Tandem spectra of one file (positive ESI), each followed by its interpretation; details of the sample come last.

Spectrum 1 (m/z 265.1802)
81.0701 ... 13 (C6H9+)
93.0700 ... 13 (C7H9+)
95.0856 ... 20 (C7H11+)
107.0857 ... 16 (C8H11+)
109.0650 ... 10 (C7H9O+)
109.1012 ... 16 (C8H13+)
111.1169 ... 10 (C8H15+)
113.0599 ... 20 (C6H9O2+)
119.0856 ... 13 (C9H11+)
121.1011 ... 14
123.1168 ... 14 (C9H15+)
133.1012 ... 13 (C10H13+)
135.0804 ... 15 (C9H11O+)
137.0965 ... 10 (C9H13O+)
145.1013 ... 14 (C11H13+)
149.0965 ... 10 (C10H13O+)
159.1169 ... 14 (C12H15+)
163.1121 ... 11 (C11H15O+)
187.1479 ... 10 (C14H19+ (loss of C2H6O3))
191.1067 ... 10 (C12H15O2+ (loss of C4H10O))
205.0857 ... 11
205.1224 ... 15 (C13H17O2+ (loss of C3H8O))
205.1584 ... 12 (C14H21O+ (loss of C2H4O2))
219.1378 ... 11 (C14H19O2+ (loss of C2H6O))
219.1739 ... 12 (C15H23O+ (loss of CH2O2))
247.1328 ... 21
247.1693 ... 31 (C16H23O2+ (loss of H2O))
265.1798 ... 100 (C16H25O3+ precursor)
Identity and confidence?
The ion is C16H25O3+. Confidence 1.00. Elutes at 9.2 min.

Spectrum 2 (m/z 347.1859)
81.0701 ... 19 (C6H9+)
93.0701 ... 18 (C7H9+)
95.0492 ... 16 (C6H7O+)
95.0856 ... 23 (C7H11+)
105.0700 ... 18 (C8H9+)
107.0855 ... 25 (C8H11+)
109.0648 ... 16 (C7H9O+)
109.1013 ... 28 (C8H13+)
119.0857 ... 23 (C9H11+)
121.1010 ... 23
123.0805 ... 21
133.1013 ... 21 (C10H13+)
135.0806 ... 18 (C9H11O+)
145.1011 ... 19 (C11H13+)
147.1167 ... 16 (C11H15+)
157.1015 ... 20 (C12H13+)
159.1172 ... 20 (C12H15+)
161.0960 ... 17 (C11H13O+)
171.1169 ... 17 (C13H15+)
173.1327 ... 16 (C13H17+)
269.1543 ... 19 (C18H21O2+ (loss of C2H6O3))
273.1848 ... 17 (C18H25O2+ (loss of C2H2O3))
283.1695 ... 17 (C19H23O2+ (loss of CH2O2 + H2O))
287.1646 ... 32 (C18H23O3+ (loss of C2H4O2))
301.1800 ... 24 (C19H25O3+ (loss of CH2O2))
329.1743 ... 42 (C20H25O4+ (loss of H2O))
329.2117 ... 34
347.1839 ... 100 (C20H27O5+ precursor)
Which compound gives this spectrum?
The ion is C20H27O5+. Confidence 0.99. Elutes at 9.2 min.

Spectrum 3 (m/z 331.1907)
81.0701 ... 12 (C6H9+)
93.0700 ... 9 (C7H9+)
95.0857 ... 13 (C7H11+)
105.0699 ... 9 (C8H9+)
107.0856 ... 12 (C8H11+)
109.0648 ... 10 (C7H9O+)
109.1013 ... 11 (C8H13+)
119.0853 ... 12 (C9H11+)
121.1015 ... 9
133.1013 ... 10 (C10H13+)
135.0808 ... 9 (C9H11O+)
145.1013 ... 11 (C11H13+)
157.1010 ... 15 (C12H13+)
159.1171 ... 10 (C12H15+)
171.1171 ... 23 (C13H15+)
183.1170 ... 8 (C14H15+)
185.1322 ... 10 (C14H17+)
225.1638 ... 9 (C17H21+)
227.1801 ... 13 (C17H23+)
253.1594 ... 9 (C18H21O+ (loss of C2H6O3))
267.1742 ... 10 (C19H23O+ (loss of CH2O2 + H2O))
271.1694 ... 18 (C18H23O2+ (loss of C2H4O2))
285.1851 ... 20 (C19H25O2+ (loss of CH2O2))
285.2253 ... 26
295.1693 ... 11 (C20H23O2+ (loss of 2 H2O))
313.1435 ... 11
313.1797 ... 35 (C20H25O3+ (loss of H2O))
331.1896 ... 100 (C20H27O4+ precursor)
Which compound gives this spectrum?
The ion is C20H27O4+. Confidence 0.99. Elutes at 9.3 min.

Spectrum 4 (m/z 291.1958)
93.0700 ... 21 (C7H9+)
95.0856 ... 32 (C7H11+)
105.0700 ... 24 (C8H9+)
107.0858 ... 24 (C8H11+)
109.1013 ... 77 (C8H13+)
119.0856 ... 36 (C9H11+)
121.1013 ... 21
131.0856 ... 24 (C10H11+)
133.1013 ... 22 (C10H13+)
135.0804 ... 25 (C9H11O+)
145.1015 ... 28 (C11H13+)
149.0962 ... 83 (C10H13O+)
157.1016 ... 22 (C12H13+)
171.1170 ... 32 (C13H15+)
173.1327 ... 25 (C13H17+)
175.1118 ... 39 (C12H15O+)
187.1484 ... 23 (C14H19+)
189.1276 ... 30 (C13H17O+)
207.1379 ... 50 (C13H19O2+ (loss of C5H8O))
215.1436 ... 26 (C15H19O+ (loss of C3H8O2))
217.1226 ... 38 (C14H17O2+ (loss of C4H10O))
227.1796 ... 52 (C17H23+ (loss of CH2O2 + H2O))
231.1387 ... 21 (C15H19O2+ (loss of C3H8O))
233.1179 ... 28 (C14H17O3+ (loss of C4H10))
233.1535 ... 36 (C15H21O2+ (loss of C3H6O))
273.1490 ... 22
273.1851 ... 74 (C18H25O2+ (loss of H2O))
291.1956 ... 100 (C18H27O3+ precursor)
Identity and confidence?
The ion is C18H27O3+. Confidence 1.00. Elutes at 9.3 min.

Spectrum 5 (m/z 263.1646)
81.0701 ... 24 (C6H9+)
83.0857 ... 100 (C6H11+)
93.0700 ... 23 (C7H9+)
95.0493 ... 15 (C6H7O+)
95.0855 ... 17 (C7H11+)
97.0649 ... 12 (C6H9O+)
105.0700 ... 13 (C8H9+)
107.0857 ... 54 (C8H11+)
109.0649 ... 81 (C7H9O+)
111.0805 ... 20 (C7H11O+)
119.0857 ... 14 (C9H11+)
121.1011 ... 12
123.0804 ... 13
125.0962 ... 16 (C8H13O+)
133.1013 ... 11 (C10H13+)
137.0598 ... 31 (C8H9O2+)
139.1118 ... 29 (C9H15O+)
145.1014 ... 12 (C11H13+)
153.0909 ... 17 (C9H13O2+)
159.1169 ... 20 (C12H15+)
161.0964 ... 13 (C11H13O+)
181.1224 ... 24 (C11H17O2+ (loss of C5H6O))
187.1120 ... 14 (C13H15O+ (loss of C3H8O2))
203.1431 ... 22 (C14H19O+ (loss of C2H4O2))
205.1227 ... 18 (C13H17O2+ (loss of C3H6O))
221.1538 ... 25 (C14H21O2+ (loss of C2H2O))
245.1541 ... 24 (C16H21O2+ (loss of H2O))
263.1639 ... 51 (C16H23O3+ precursor)
Annotation?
The ion is C16H23O3+. Confidence 1.00. Elutes at 9.3 min.

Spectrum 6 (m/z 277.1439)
81.0699 ... 14 (C6H9+)
93.0700 ... 12 (C7H9+)
95.0855 ... 15 (C7H11+)
105.0698 ... 10 (C8H9+)
107.0855 ... 20 (C8H11+)
109.1012 ... 15 (C8H13+)
119.0856 ... 15 (C9H11+)
121.1011 ... 16
133.1010 ... 16 (C10H13+)
135.1167 ... 9 (C10H15+)
145.1011 ... 11 (C11H13+)
149.0235 ... 35 (C8H5O3+)
149.0961 ... 11 (C10H13O+)
157.1016 ... 9 (C12H13+)
159.1168 ... 14 (C12H15+)
161.0961 ... 100 (C11H13O+)
173.1326 ... 9 (C13H17+)
175.1120 ... 12 (C12H15O+)
179.0704 ... 24 (C10H11O3+ (loss of C6H10O))
203.1063 ... 21 (C13H15O2+ (loss of C3H6O2))
217.1225 ... 10 (C14H17O2+ (loss of C2H4O2))
217.1585 ... 10
221.1170 ... 26 (C13H17O3+ (loss of C3H4O))
231.1744 ... 10
235.1340 ... 10
259.1315 ... 14
259.1695 ... 21
277.1445 ... 22 (C16H21O4+ precursor)
Identity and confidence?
The ion is C16H21O4+. Confidence 0.99. Elutes at 9.3 min.

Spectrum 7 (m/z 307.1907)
81.0701 ... 29 (C6H9+)
93.0699 ... 26 (C7H9+)
95.0856 ... 36 (C7H11+)
99.0441 ... 21 (C5H7O2+)
105.0700 ... 26 (C8H9+)
107.0857 ... 37 (C8H11+)
109.0649 ... 22 (C7H9O+)
109.1014 ... 47 (C8H13+)
119.0855 ... 30 (C9H11+)
121.1013 ... 32
123.0803 ... 26
133.1013 ... 40 (C10H13+)
137.0960 ... 21 (C9H13O+)
145.1014 ... 33 (C11H13+)
145.1223 ... 43 (C8H17O2+)
146.1259 ... 42
147.1170 ... 23 (C11H15+)
149.0963 ... 23 (C10H13O+)
159.1170 ... 23 (C12H15+)
161.1327 ... 21 (C12H17+)
163.1116 ... 20 (C11H15O+)
191.1435 ... 23 (C13H19O+)
219.1387 ... 30 (C14H19O2+ (loss of C4H8O2))
247.1694 ... 26 (C16H23O2+ (loss of C2H4O2))
261.1849 ... 25 (C17H25O2+ (loss of CH2O2))
271.1694 ... 30 (C18H23O2+ (loss of 2 H2O))
289.1801 ... 59 (C18H25O3+ (loss of H2O))
307.1891 ... 100 (C18H27O4+ precursor)
Which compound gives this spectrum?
The ion is C18H27O4+. Confidence 1.00. Elutes at 9.3 min.

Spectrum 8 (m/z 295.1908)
81.0701 ... 34 (C6H9+)
85.0286 ... 49 (C4H5O2+)
93.0700 ... 34 (C7H9+)
95.0855 ... 39 (C7H11+)
101.0234 ... 27 (C4H5O3+)
105.0697 ... 21 (C8H9+)
107.0855 ... 43 (C8H11+)
109.1012 ... 34 (C8H13+)
119.0855 ... 33 (C9H11+)
121.1013 ... 43
133.1012 ... 35 (C10H13+)
135.1165 ... 25 (C10H15+)
139.1115 ... 22 (C9H15O+)
147.1168 ... 27 (C11H15+)
151.1116 ... 23 (C10H15O+)
159.1167 ... 21 (C12H15+)
161.0960 ... 40 (C11H13O+)
175.1118 ... 32 (C12H15O+)
179.1069 ... 25 (C11H15O2+)
193.1223 ... 43 (C12H17O2+)
221.1171 ... 100 (C13H17O3+ (loss of C4H10O))
239.1273 ... 28 (C13H19O4+ (loss of C4H8))
259.1697 ... 32 (C17H23O2+ (loss of 2 H2O))
263.1648 ... 43 (C16H23O3+ (loss of CH4O))
277.1207 ... 26
277.1803 ... 54 (C17H25O3+ (loss of H2O))
277.2164 ... 34
295.1908 ... 51 (C17H27O4+ precursor)
Which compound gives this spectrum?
The ion is C17H27O4+. Confidence 1.00. Elutes at 9.4 min.

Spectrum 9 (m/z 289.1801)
81.0701 ... 15 (C6H9+)
93.0699 ... 12 (C7H9+)
95.0856 ... 21 (C7H11+)
99.0441 ... 30 (C5H7O2+)
105.0699 ... 12 (C8H9+)
107.0856 ... 16 (C8H11+)
109.0649 ... 15 (C7H9O+)
109.1013 ... 16 (C8H13+)
119.0856 ... 18 (C9H11+)
121.1012 ... 19
133.1012 ... 15 (C10H13+)
135.0807 ... 13 (C9H11O+)
145.1014 ... 22 (C11H13+)
147.1170 ... 12 (C11H15+)
149.0598 ... 33 (C9H9O2+)
149.0963 ... 14 (C10H13O+)
151.0754 ... 14 (C9H11O2+)
157.1014 ... 13 (C12H13+)
159.1171 ... 15 (C12H15+)
173.1326 ... 15 (C13H17+)
187.1120 ... 12 (C13H15O+)
229.1237 ... 12
229.1592 ... 18 (C16H21O+ (loss of C2H4O2))
231.1379 ... 13 (C15H19O2+ (loss of C3H6O))
243.1746 ... 16 (C17H23O+ (loss of CH2O2))
271.1332 ... 12
271.1694 ... 46 (C18H23O2+ (loss of H2O))
289.1799 ... 100 (C18H25O3+ precursor)
Identity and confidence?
The ion is C18H25O3+. Confidence 0.98. Elutes at 9.5 min.

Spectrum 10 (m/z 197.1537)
81.0700 ... 7 (C6H9+)
95.0856 ... 67 (C7H11+)
99.0805 ... 14 (C6H11O+ (loss of C6H10O))
123.0804 ... 85
141.0910 ... 100 (C8H13O2+ (loss of C4H8))
151.1482 ... 3
179.1066 ... 3
197.1535 ... 16 (C12H21O2+ precursor)
Annotation?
The ion is C12H21O2+. Confidence 1.00. Elutes at 9.5 min.

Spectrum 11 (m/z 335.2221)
95.0856 ... 9 (C7H11+)
107.0856 ... 7 (C8H11+)
109.1012 ... 9 (C8H13+)
119.0855 ... 6 (C9H11+)
121.1012 ... 24
133.1012 ... 9 (C10H13+)
135.0804 ... 5 (C9H11O+)
135.1168 ... 5 (C10H15+)
147.1169 ... 6 (C11H15+)
159.1169 ... 6 (C12H15+)
173.1326 ... 9 (C13H17+)
177.1274 ... 10 (C12H17O+)
185.1323 ... 5 (C14H17+)
187.1481 ... 10 (C14H19+)
189.1276 ... 5 (C13H17O+)
199.1480 ... 7 (C15H19+)
201.1273 ... 7 (C14H17O+)
201.1637 ... 5 (C15H21+)
215.1432 ... 5 (C15H19O+)
243.2109 ... 15 (C18H27+ (loss of C2H4O4))
253.1952 ... 8 (C19H25+ (loss of CH6O4))
255.2107 ... 10 (C19H27+ (loss of CH4O4))
271.2058 ... 82 (C19H27O+ (loss of CH2O2 + H2O))
273.2212 ... 9 (C19H29O+ (loss of CH2O3))
289.2161 ... 5 (C19H29O2+ (loss of CH2O2))
299.2006 ... 100 (C20H27O2+ (loss of 2 H2O))
317.2111 ... 23 (C20H29O3+ (loss of H2O))
335.2209 ... 13 (C20H31O4+ precursor)
What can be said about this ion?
The ion is C20H31O4+. Confidence 1.00. Elutes at 9.5 min.

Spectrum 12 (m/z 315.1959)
81.0700 ... 13 (C6H9+)
93.0699 ... 10 (C7H9+)
95.0491 ... 9
95.0855 ... 15 (C7H11+)
105.0698 ... 11 (C8H9+)
107.0855 ... 12 (C8H11+)
109.0647 ... 9
109.1013 ... 13 (C8H13+)
119.0856 ... 13 (C9H11+)
121.1013 ... 9
131.0855 ... 9 (C10H11+)
133.1015 ... 9 (C10H13+)
135.0806 ... 11 (C9H11O+)
145.1013 ... 11 (C11H13+)
147.1169 ... 10 (C11H15+)
149.0961 ... 8
157.1009 ... 10 (C12H13+)
159.1170 ... 11 (C12H15+)
161.0965 ... 9 (C11H13O+)
171.1169 ... 9 (C13H15+)
187.1118 ... 10 (C13H15O+)
213.1281 ... 10 (C15H17O+)
255.1380 ... 12 (C17H19O2+ (loss of C3H8O))
269.1539 ... 9 (C18H21O2+ (loss of C2H6O))
269.1900 ... 18
297.1490 ... 13
297.1853 ... 44 (C20H25O2+ (loss of H2O))
315.1955 ... 100 (C20H27O3+ precursor)
Which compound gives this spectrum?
Level 3: related to the [M+H-2H2O]+ ion of 7-hydroxy-10-(hydroxymethyl)-4,8,11,15-tetramethylbicyclo[11.2.0]pentadeca-4,8,14-trien-6-one, CC1=CC(=O)C(O)C(C)=CC(CO)C(C)CC2C=C(C)C2CC1, with +O2 (+31.9898 Da). 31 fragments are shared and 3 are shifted. That gives C20H27O3+. The formula is firmer than the structure. Elutes at 9.5 min.

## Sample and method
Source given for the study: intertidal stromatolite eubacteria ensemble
MS platform: Q Exactive
Study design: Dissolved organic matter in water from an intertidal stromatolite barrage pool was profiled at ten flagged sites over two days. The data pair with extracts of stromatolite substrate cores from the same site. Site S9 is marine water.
Setting: stromatolite barrage pool
Method: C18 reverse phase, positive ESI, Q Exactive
Site: S4
Material: pool water (dissolved organic matter)
Title: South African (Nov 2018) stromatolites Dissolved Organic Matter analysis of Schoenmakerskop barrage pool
